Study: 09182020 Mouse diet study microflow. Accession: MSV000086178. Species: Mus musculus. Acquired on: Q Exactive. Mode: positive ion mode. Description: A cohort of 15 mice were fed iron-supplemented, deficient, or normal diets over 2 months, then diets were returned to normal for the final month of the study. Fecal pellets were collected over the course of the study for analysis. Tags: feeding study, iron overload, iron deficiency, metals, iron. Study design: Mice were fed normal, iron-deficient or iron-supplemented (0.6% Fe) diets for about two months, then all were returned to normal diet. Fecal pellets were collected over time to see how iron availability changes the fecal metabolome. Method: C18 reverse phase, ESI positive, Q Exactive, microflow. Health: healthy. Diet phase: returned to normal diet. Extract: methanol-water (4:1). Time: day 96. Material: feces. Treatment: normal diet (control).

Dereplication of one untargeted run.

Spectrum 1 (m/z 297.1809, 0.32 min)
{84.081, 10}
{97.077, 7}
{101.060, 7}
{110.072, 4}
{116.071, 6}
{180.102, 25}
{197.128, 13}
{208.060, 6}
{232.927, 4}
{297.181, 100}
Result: Ion C15H25N2O4+, likely [M+H]+ of C15H24N2O4; structure open.
Fragment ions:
  84.081 C5H10N+
  97.077 C5H9N2+
  101.060 C5H9O2+
  116.071 C5H10NO2+
  180.102 C10H14NO2+
  197.128 C10H17N2O2+
  297.181 precursor

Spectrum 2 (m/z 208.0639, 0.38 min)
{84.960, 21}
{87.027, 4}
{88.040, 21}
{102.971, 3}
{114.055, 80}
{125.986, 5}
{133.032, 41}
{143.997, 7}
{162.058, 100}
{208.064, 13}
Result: Ion formula C7H14NO4S+; adduct and structure open. Class: Carboxylic acids and derivatives.
Fragment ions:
  87.027 C4H7S+
  88.040 C3H6NO2+
  114.055 C5H8NO2+
  125.986 CH4NO4S+
  133.032 C5H9O2S+
  162.058 C6H12NO2S+
  208.064 precursor

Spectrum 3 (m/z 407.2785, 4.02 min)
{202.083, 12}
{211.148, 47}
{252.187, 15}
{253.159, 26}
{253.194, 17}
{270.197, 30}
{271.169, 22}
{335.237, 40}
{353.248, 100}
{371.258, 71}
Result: Ion formula C24H39O5+; adduct and structure open. Class: Steroids and steroid derivatives.
Fragment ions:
  211.148 C16H19+
  270.197 C19H26O+•
  335.237 C24H31O+
  353.248 C24H33O2+
  371.258 C24H35O3+

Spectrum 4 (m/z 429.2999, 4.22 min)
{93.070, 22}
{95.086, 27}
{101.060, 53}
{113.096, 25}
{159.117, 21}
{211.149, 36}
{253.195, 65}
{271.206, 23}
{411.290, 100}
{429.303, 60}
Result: Ion formula C27H41O4+; adduct and structure open. Class: Steroids and steroid derivatives.
Fragment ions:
  93.070 C7H9+
  95.086 C7H11+
  101.060 C5H9O2+
  113.096 C7H13O+
  159.117 C12H15+
  211.149 C16H19+
  253.195 C19H25+
  271.206 C19H27O+
  411.290 C27H39O3+
  429.303 precursor

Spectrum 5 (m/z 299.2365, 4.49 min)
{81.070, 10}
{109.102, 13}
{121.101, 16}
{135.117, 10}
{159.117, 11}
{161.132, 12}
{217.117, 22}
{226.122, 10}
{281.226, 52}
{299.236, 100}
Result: Ion formula C21H31O+; adduct and structure open.
Fragment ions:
  81.070 C6H9+
  109.102 C8H13+
  121.101 C9H13+
  135.117 C10H15+
  159.117 C12H15+
  161.132 C12H17+
  281.226 C21H29+
  299.236 precursor

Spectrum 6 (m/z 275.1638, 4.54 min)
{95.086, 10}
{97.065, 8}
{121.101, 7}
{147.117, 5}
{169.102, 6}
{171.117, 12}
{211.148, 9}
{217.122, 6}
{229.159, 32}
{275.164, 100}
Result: Ion formula C17H23O3+; adduct and structure open.
Fragment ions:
  95.086 C7H11+
  97.065 C6H9O+
  121.101 C9H13+
  147.117 C11H15+
  169.102 C13H13+
  171.117 C13H15+
  211.148 C16H19+
  217.122 C14H17O2+
  229.159 C16H21O+
  275.164 precursor

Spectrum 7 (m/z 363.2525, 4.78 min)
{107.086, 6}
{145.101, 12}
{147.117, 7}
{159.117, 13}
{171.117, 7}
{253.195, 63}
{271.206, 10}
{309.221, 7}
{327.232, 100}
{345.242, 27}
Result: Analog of Nor-3k, 7a-COOH (CC(CC(=O)O)C1CCC2C3C(O)CC4CC(=O)CCC4(C)C3CCC12C); mass difference -14.0157, -CH2. That gives C22H34O4 ([M+H]+). Treat the relationship as a lead only.
Fragment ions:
  107.086 C8H11+
  145.101 C11H13+
  159.117 C12H15+
  171.117 C13H15+
  253.195 C19H25+
  271.206 C19H27O+
  309.221 C22H29O+
  327.232 C22H31O2+
  345.242 C22H33O3+

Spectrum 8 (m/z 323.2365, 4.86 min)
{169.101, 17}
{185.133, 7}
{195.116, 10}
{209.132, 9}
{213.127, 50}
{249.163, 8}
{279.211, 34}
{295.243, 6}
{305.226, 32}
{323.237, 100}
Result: Best ion formula, uncertain: C23H31O+.
Fragment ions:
  169.101 C13H13+
  185.133 C14H17+
  209.132 C16H17+
  213.127 C15H17O+
  249.163 C19H21+
  279.211 C21H27+
  295.243 C22H31+
  305.226 C23H29+
  323.237 precursor
